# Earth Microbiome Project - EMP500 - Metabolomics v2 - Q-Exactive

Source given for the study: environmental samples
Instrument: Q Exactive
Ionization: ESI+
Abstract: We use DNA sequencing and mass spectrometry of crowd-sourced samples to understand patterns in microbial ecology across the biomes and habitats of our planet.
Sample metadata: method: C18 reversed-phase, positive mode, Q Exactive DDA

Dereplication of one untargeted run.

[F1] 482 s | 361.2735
strong (>30%): 71.0858 [C5H11+] 81.0700 [C6H9+] 91.0542 [C7H7+] 93.0699 [C7H9+] 99.0805 [C6H11O+] 105.0697 [C8H9+] 117.0697 [C9H9+] 119.0853 [C9H11+] 131.0854 [C10H11+] 145.1009 [C11H13+] 171.1169 [C13H15+ (loss of C10H22O3)] 247.1691 [C16H23O2+ (loss of C7H14O)] 361.2720 [precursor]
medium (5-30%): 67.0546 [C5H7+] 69.0702 [C5H9+] 79.0543 [C6H7+] 95.0853 [C7H11+] 107.0855 [C8H11+] 121.1011 [C9H13+] 129.0698 [C10H9+] 133.1004 [C10H13+] 147.1167 [C11H15+] 149.0966 [C10H13O+] 161.1323 [C12H17+] 173.1329 [C13H17+ (loss of C10H20O3)] 197.1321 [C15H17+ (loss of C8H20O3)] 231.1742 [C16H23O+ (loss of C7H14O2)] 329.2468 [C22H33O2+ (loss of CH4O)]
Interpretation: Composition C23H37O3+; not identified further. (p = 1.00)

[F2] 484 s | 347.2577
strong (>30%): 87.0441 [C4H7O2+] 143.0702 [C7H11O3+] 189.1637 [C14H21+ (loss of C8H14O3)] 347.2568 [precursor]
medium (5-30%): 67.0545 [C5H7+] 69.0701 [C5H9+] 71.0493 [C4H7O+] 79.0544 [C6H7+] 81.0698 [C6H9+] 91.0541 [C7H7+] 93.0698 [C7H9+] 95.0856 [C7H11+] 97.0649 [C6H9O+] 105.0699 [C8H9+] 107.0855 [C8H11+] 115.0389 [C5H7O3+] 115.0752 [C6H11O2+] 117.0698 [C9H9+] 119.0856 [C9H11+] 121.1013 [C9H13+] 123.0802 [C8H11O+] 131.0853 [C10H11+] 133.1009 [C10H13+] 135.0803 [C9H11O+] 135.1165 [C10H15+] 149.0960 [C10H13O+ (loss of C12H22O2)] 177.1271 [C12H17O+ (loss of C10H18O2)] 301.2162 [C20H29O2+ (loss of C2H6O)]
Interpretation: Composition C22H35O3+; not identified further. (p = 0.99)

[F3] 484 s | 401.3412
strong (>30%): 97.0648 [C6H9O+] 109.0648 [C7H9O+] 401.3419 [precursor]
medium (5-30%): 69.0702 [C5H9+] 81.0700 [C6H9+] 83.0494 [C5H7O+] 93.0699 [C7H9+] 95.0856 [C7H11+] 107.0856 [C8H11+] 109.1013 [C8H13+] 111.1166 [C8H15+] 121.0647 [C8H9O+] 121.1011 [C9H13+] 123.0803 [C8H11O+] 135.1166 [C10H15+] 147.1167 [C11H15+] 159.1166 [C12H15+] 271.2060 [C19H27O+ (loss of C8H18O)] 299.2365 [C21H31O+ (loss of C6H14O)] 365.3199 [C27H41+ (loss of 2 H2O)] 383.3311 [C27H43O+ (loss of H2O)]
weak (<5%): 55.0547 [C4H7+] 105.0699 [C8H9+] 119.0855 [C9H11+] 133.1010 [C10H13+] 137.1321 [C10H17+] 161.1326 [C12H17+] 177.1277 [C12H17O+]
Interpretation: Composition C27H45O2+; not identified further. Likely class: Steroids and steroid derivatives. (p = 1.00)

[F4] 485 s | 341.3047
strong (>30%): 57.0340 [C3H5O+] 67.0545 [C5H7+] 69.0702 [C5H9+] 81.0700 [C6H9+] 83.0856 [C6H11+] 95.0855 [C7H11+] 97.1012 [C7H13+] 109.1011 [C8H13+]
medium (5-30%): 55.0547 [C4H7+] 57.0704 [C4H9+] 71.0494 [C4H7O+] 71.0859 [C5H11+] 75.0443 85.1014 [C6H13+] 103.0391 111.1168 [C8H15+] 123.1167 [C9H15+] 137.1324 [C10H17+] 267.2681 [C18H35O+ (loss of C3H6O2)] 341.3059 [precursor]
weak (<5%): 85.0649 [C5H9O+] 93.0699 [C7H9+] 117.0547 125.1321 [C9H17+] 142.9390 145.1007 185.1319 285.2787
Interpretation: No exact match. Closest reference: MG 18:1 ([M+H-H2O]+ 339.2894), shifted by +2.0157 (+H2). Ion formula C21H41O3+. Suggests two more hydrogens (a reduced form). Treat the relationship as a lead only.

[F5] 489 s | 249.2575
strong (>30%): 67.0545 [C5H7+ (loss of C13H26)] 81.0700 [C6H9+ (loss of C12H24)] 95.0855 [C7H11+ (loss of C11H22)] 109.1012 [C8H13+ (loss of C10H20)]
medium (5-30%): 55.0547 [C4H7+ (loss of C14H26)] 69.0702 [C5H9+ (loss of C13H24)] 83.0856 [C6H11+ (loss of C12H22)] 97.1011 [C7H13+ (loss of C11H20)] 123.1167 [C9H15+ (loss of C9H18)] 249.2575 [precursor]
weak (<5%): 57.0703 71.0858 79.0543 93.0699 111.1168 [C8H15+ (loss of C10H18)] 137.1324 [C10H17+ (loss of C8H16)]
Interpretation: Composition C18H33+; not identified further. (p = 1.00)
